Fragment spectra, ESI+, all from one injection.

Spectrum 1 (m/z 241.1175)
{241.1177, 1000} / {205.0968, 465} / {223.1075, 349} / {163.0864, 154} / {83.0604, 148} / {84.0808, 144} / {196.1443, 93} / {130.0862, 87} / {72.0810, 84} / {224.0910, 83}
Likely formula C11H16N2O4 ([M+H]+, ion C11H17N2O4+). Confidence 0.70. Eluted at 30 s.
Peak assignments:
- 72.0810 = C4H10N+ (loss of C7H7NO4)
- 83.0604 = C4H7N2+ (loss of C7H10O4)
- 84.0808 = C5H10N+ (loss of C6H7NO4)
- 130.0862 = C6H12NO2+ (loss of C5H5NO2)
- 163.0864 = C9H11N2O+ (loss of C2H6O3)
- 205.0968 = C11H13N2O2+ (loss of 2 H2O)
- 223.1075 = C11H15N2O3+ (loss of H2O)
- 224.0910 = C11H14NO4+ (loss of NH3)
- 241.1177 = C11H17N2O4+ precursor

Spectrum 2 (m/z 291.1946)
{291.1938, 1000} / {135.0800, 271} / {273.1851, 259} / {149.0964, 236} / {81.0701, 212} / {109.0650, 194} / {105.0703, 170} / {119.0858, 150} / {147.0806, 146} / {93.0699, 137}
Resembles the [M+H]+ spectrum of FA 18:4 (m/z 277.2162); the precursor differs by +O -H2. Ion C18H27O3+, neutral C18H26O3. Treat the relationship as a lead only. Eluted at 210 s.
Peak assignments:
- 81.0701 = C6H9+
- 93.0699 = C7H9+ (loss of C11H18O3)
- 105.0703 = C8H9+ (loss of C10H18O3)
- 109.0650 = C7H9O+ (loss of C11H18O2)
- 119.0858 = C9H11+ (loss of C9H16O3)
- 135.0800 = C9H11O+ (loss of C9H16O2)
- 147.0806 = C10H11O+ (loss of C8H16O2)
- 149.0964 = C10H13O+ (loss of C8H14O2)
- 273.1851 = C18H25O2+ (loss of H2O)
- 291.1938 = C18H27O3+ precursor

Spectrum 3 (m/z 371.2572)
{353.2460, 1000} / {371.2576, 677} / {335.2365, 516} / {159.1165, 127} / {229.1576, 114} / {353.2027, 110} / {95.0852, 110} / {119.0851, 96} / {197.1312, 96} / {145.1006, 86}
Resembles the [M+H-H2O]+ spectrum of 12-Ketolithocholic acid (CC(CCC(=O)O)C1CCC2C3CCC4CC(O)CCC4(C)C3CC(=O)C12C, m/z 373.2737); the precursor differs by -H2. Ion formula C24H35O3+. The formula is firmer than the structure. Eluted at 279 s.
Peak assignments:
- 95.0852 = C7H11+
- 119.0851 = C9H11+
- 145.1006 = C11H13+
- 159.1165 = C12H15+
- 197.1312 = C15H17+ (loss of C9H18O3)
- 229.1576 = C16H21O+ (loss of C8H14O2)
- 335.2365 = C24H31O+ (loss of 2 H2O)
- 353.2460 = C24H33O2+ (loss of H2O)
- 371.2576 = C24H35O3+ precursor

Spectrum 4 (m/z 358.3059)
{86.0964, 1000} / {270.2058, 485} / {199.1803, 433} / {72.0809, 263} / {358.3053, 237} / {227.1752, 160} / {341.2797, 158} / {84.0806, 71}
Likely formula C19H39N3O3 ([M+H]+, ion C19H40N3O3+). Confidence 0.72. Eluted at 183 s.
Chance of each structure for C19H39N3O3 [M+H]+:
- NCCCCNCCCNC(=O)CCCCCCCCCCC(=O)O (in silico) 14%
- other 86%
Peak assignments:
- 72.0809 = C4H10N+
- 84.0806 = C5H10N+
- 86.0964 = C5H12N+
- 199.1803 = C11H23N2O+ (loss of C8H17NO2)
- 227.1752 = C12H23N2O2+ (loss of C7H17NO)
- 270.2058 = C15H28NO3+ (loss of C4H12N2)
- 341.2797 = C19H37N2O3+ (loss of NH3)
- 358.3053 = C19H40N3O3+ precursor

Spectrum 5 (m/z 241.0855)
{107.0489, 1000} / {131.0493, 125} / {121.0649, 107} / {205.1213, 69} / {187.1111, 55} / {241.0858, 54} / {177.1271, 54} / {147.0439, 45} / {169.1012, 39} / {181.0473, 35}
The ion is C15H13O3+. Confidence 0.99. Eluted at 178 s.
Peak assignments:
- 107.0489 = C7H7O+ (loss of C8H6O2)
- 121.0649 = C8H9O+ (loss of C7H4O2)
- 131.0493 = C9H7O+ (loss of C6H6O2)
- 147.0439 = C9H7O2+ (loss of C6H6O)
- 241.0858 = C15H13O3+ precursor

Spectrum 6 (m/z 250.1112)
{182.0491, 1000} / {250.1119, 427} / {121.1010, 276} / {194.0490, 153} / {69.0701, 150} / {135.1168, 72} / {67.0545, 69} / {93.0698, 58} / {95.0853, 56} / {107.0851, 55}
Likely formula C11H15N5S ([M+H]+, ion C11H16N5S+). Confidence 0.95. Eluted at 265 s.
Chance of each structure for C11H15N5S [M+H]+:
- N-(3-methylbut-2-enyl)-2-methylsulfanyl-7H-purin-6-amine, CSc1nc(NCC=C(C)C)c2[nH]cnc2n1 52%
- other 48%
Peak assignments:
- 67.0545 = C5H7+ (loss of C6H9N5S)
- 69.0701 = C5H9+ (loss of C6H7N5S)
- 93.0698 = C7H9+ (loss of C4H7N5S)
- 95.0853 = C7H11+ (loss of C4H5N5S)
- 107.0851 = C8H11+ (loss of C3H5N5S)
- 182.0491 = C6H8N5S+ (loss of C5H8)
- 194.0490 = C7H8N5S+ (loss of C4H8)
- 250.1119 = C11H16N5S+ precursor

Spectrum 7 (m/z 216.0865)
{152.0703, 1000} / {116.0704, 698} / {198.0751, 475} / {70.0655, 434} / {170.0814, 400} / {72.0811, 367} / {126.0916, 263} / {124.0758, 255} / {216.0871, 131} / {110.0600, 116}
Likely formula C9H13NO5 ([M+H]+, ion C9H14NO5+). Confidence 0.79. Eluted at 38 s.
Peak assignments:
- 70.0655 = C4H8N+ (loss of C5H6O5)
- 72.0811 = C4H10N+ (loss of C5H4O5)
- 110.0600 = C6H8NO+ (loss of C3H6O4)
- 116.0704 = C5H10NO2+ (loss of C4H4O3)
- 124.0758 = C7H10NO+ (loss of C2H4O4)
- 126.0916 = C7H12NO+ (loss of C2H2O4)
- 152.0703 = C8H10NO2+ (loss of CH2O2 + H2O)
- 170.0814 = C8H12NO3+ (loss of CH2O2)
- 198.0751 = C9H12NO4+ (loss of H2O)
- 216.0871 = C9H14NO5+ precursor

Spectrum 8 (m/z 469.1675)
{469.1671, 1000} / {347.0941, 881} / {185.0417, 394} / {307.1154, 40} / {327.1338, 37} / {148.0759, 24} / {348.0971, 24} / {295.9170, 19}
Likely formula C20H30O11 ([M+Na]+, ion C20H30NaO11+). Confidence 0.98. Eluted at 173 s.
Chance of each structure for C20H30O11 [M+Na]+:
- Cc1ccc(OC2OC(CO)C(O)C(O)C2OC2OC(CO)C(O)C(O)C2O)cc1C (in silico) 5%
- CCc1ccc(OC2OC(CO)C(OC3OC(CO)C(O)C(O)C3O)C(O)C2O)cc1 3%
- CCc1ccc(OC2OC(CO)C(O)C(O)C2OC2OC(CO)C(O)C(O)C2O)cc1 (in silico) 3%
- other 89%
Peak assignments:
- 185.0417 = C6H10NaO5+
- 307.1154 = C14H20NaO6+ (loss of C6H10O5)
- 347.0941 = C12H20NaO10+ (loss of C8H10O)
- 469.1671 = C20H30NaO11+ precursor

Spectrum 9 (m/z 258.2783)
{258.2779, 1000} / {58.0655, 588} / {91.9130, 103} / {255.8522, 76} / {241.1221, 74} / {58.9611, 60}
The ion is C16H36NO+. Confidence 0.94. Eluted at 375 s.
Peak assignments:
- 58.0655 = C3H8N+
- 258.2779 = C16H36NO+ precursor

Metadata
Organism: Mus musculus
MS platform: Q Exactive
Treatment: MV
Extract: methanol-water (1:1)
Time: necropsy
Sleep: sleep deprivation
Method: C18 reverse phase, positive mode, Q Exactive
Strain: C57BL/6N
Material: stool
Latitude and longitude as deposited: 42.06 N, 87.67 W
Project: ONR Primary - Stool
Accession: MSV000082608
